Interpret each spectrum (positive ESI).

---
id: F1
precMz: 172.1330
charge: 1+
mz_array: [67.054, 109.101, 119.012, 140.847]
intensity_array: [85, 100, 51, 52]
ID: Ion formula C9H18NO2+; adduct and structure open. Confidence 0.99. Observed at 1.1 min. Energy setting: 50.
Peaks: 67.054 = C5H7+; 109.101 = C8H13+ (CH5NO2 lost)

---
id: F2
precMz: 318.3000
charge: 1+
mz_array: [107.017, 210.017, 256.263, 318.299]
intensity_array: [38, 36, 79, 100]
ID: Ion formula C18H40NO3+; adduct and structure open. Confidence 0.95. Observed at 1.1 min. Energy setting: 50.
Peaks: 256.263 = C16H34NO+ (C2H6O2 lost); 318.299 = C18H40NO3+ (precursor)

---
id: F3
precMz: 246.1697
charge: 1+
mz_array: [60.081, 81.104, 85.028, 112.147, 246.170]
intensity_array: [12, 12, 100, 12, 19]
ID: Ion formula C12H24NO4+; adduct and structure open. Confidence 0.96. Observed at 1.1 min. Energy setting: 50.
Peaks: 60.081 = C3H10N+; 85.028 = C4H5O2+; 246.170 = C12H24NO4+ (precursor)

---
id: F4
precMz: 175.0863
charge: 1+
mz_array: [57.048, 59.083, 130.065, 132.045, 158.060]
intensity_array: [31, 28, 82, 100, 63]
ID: Likely formula C10H10N2O ([M+H]+, ion C10H11N2O+). Confidence 0.89. Observed at 1.1 min. Energy setting: 50.
Structure candidates for C10H10N2O [M+H]+, most likely first: indole-3-acetamide, NC(=O)Cc1c[nH]c2ccccc12, p=0.34; not listed, p=0.66
Peaks: 130.065 = C9H8N+ (CH3NO lost); 132.045 = C8H6NO+ (C2H5N lost); 158.060 = C10H8NO+ (NH3 lost)

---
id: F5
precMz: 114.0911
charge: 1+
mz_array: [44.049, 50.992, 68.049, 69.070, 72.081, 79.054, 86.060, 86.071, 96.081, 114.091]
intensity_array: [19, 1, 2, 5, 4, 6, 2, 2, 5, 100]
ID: Ion formula C6H12NO+; adduct and structure open. Confidence 1.00. Observed at 1.1 min. Energy setting: 50.
Peaks: 44.049 = C2H6N+ (C4H6O lost); 68.049 = C4H6N+ (C2H6O lost); 69.070 = C5H9+ (CH3NO lost); 72.081 = C4H10N+ (C2H2O lost); 79.054 = C6H7+ (H2O + NH3 lost); 86.060 = C4H8NO+ (C2H4 lost); 96.081 = C6H10N+ (H2O lost); 114.091 = C6H12NO+ (precursor)

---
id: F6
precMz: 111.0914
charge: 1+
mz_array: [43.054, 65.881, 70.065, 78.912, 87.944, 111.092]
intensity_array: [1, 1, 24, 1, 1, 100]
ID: Ion formula C6H11N2+; adduct and structure open. Confidence 0.99. Observed at 1.2 min. Energy setting: 50.
Peaks: 43.054 = C3H7+ (C3H4N2 lost); 70.065 = C4H8N+ (C2H3N lost); 111.092 = C6H11N2+ (precursor)

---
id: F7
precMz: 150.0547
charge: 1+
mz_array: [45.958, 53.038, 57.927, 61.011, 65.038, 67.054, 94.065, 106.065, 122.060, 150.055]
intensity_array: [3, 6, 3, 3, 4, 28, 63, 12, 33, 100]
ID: Ion formula C8H8NO2+; adduct and structure open. Confidence 1.00. Observed at 1.2 min. Energy setting: 50.
Peaks: 53.038 = C4H5+ (C4H3NO2 lost); 65.038 = C5H5+ (C3H3NO2 lost); 67.054 = C5H7+ (C3HNO2 lost); 94.065 = C6H8N+ (C2O2 lost); 106.065 = C7H8N+ (CO2 lost); 122.060 = C7H8NO+ (CO lost); 150.055 = C8H8NO2+ (precursor)

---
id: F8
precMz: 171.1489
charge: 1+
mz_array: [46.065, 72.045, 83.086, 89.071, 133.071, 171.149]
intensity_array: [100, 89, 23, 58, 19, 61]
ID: C9H18N2O, seen as [M+H]+; assigned to 3-Cyclohexyl-1,1-dimethylurea, CN(C)C(=O)NC1CCCCC1. Likely class: Organic carbonic acids and derivatives. Confidence 0.91. Observed at 1.2 min. Energy setting: 50.
Structure candidates for C9H18N2O [M+H]+, most likely first: 3-Cyclohexyl-1,1-dimethylurea, CN(C)C(=O)NC1CCCCC1, p=0.91; not listed, p=0.09
Peaks: 46.065 = C2H8N+; 72.045 = C3H6NO+ (C6H13N lost); 83.086 = C6H11+ (*C1CCCCC1); 89.071 = C3H9N2O+ (C6H10 lost); 171.149 = C9H19N2O+ (precursor)

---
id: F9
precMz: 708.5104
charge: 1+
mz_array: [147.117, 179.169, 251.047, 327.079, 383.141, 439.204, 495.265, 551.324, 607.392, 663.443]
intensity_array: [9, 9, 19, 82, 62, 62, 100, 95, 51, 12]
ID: Not annotated. Observed at 1.2 min. Energy setting: 50.

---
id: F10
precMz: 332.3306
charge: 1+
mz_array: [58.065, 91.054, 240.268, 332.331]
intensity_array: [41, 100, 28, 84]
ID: Benzyl-dimethyl-tetradecylammonium, CCCCCCCCCCCCCC[N+](C)(C)Cc1ccccc1 or a close isomer (C23H42N, [M]+). Confidence 0.97. Observed at 1.2 min. Energy setting: 50.
Structure candidates for C23H42N [M]+, most likely first: Benzyl-dimethyl-tetradecylammonium, CCCCCCCCCCCCCC[N+](C)(C)Cc1ccccc1, p=0.97; not listed, p=0.03
Peaks: 58.065 = C3H8N+; 91.054 = C7H7+; 240.268 = C16H34N+ (C7H8 lost); 332.331 = C23H42N+ (precursor)

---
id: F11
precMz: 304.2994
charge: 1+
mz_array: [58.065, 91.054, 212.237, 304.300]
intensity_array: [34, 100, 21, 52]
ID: Benzododecinium, CCCCCCCCCCCC[N+](C)(C)Cc1ccccc1 or a close isomer (C21H38N, [M]+). Confidence 0.97. Observed at 1.2 min. Energy setting: 50.
Structure candidates for C21H38N [M]+, most likely first: Benzododecinium, CCCCCCCCCCCC[N+](C)(C)Cc1ccccc1, p=0.97; not listed, p=0.03
Peaks: 58.065 = C3H8N+; 91.054 = C7H7+; 212.237 = C14H30N+ (C7H8 lost); 304.300 = C21H38N+ (precursor)

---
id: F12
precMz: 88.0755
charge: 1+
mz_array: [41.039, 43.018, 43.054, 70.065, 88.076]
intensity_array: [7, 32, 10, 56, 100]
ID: Likely formula C4H9NO ([M+H]+, ion C4H10NO+). Confidence 0.93. Observed at 1.2 min. Energy setting: 50.
Peaks: 41.039 = C3H5+ (CH5NO lost); 43.018 = C2H3O+ (C2H7N lost); 43.054 = C3H7+ (CH3NO lost); 70.065 = C4H8N+ (H2O lost); 88.076 = C4H10NO+ (precursor)

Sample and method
Source: Homo sapiens (uninfected)
MS platform: Thermo Orbitrap Exploris 240
Material: red blood cells
Dose: 41 µM
Time: 8 h
Health: uninfected
Sample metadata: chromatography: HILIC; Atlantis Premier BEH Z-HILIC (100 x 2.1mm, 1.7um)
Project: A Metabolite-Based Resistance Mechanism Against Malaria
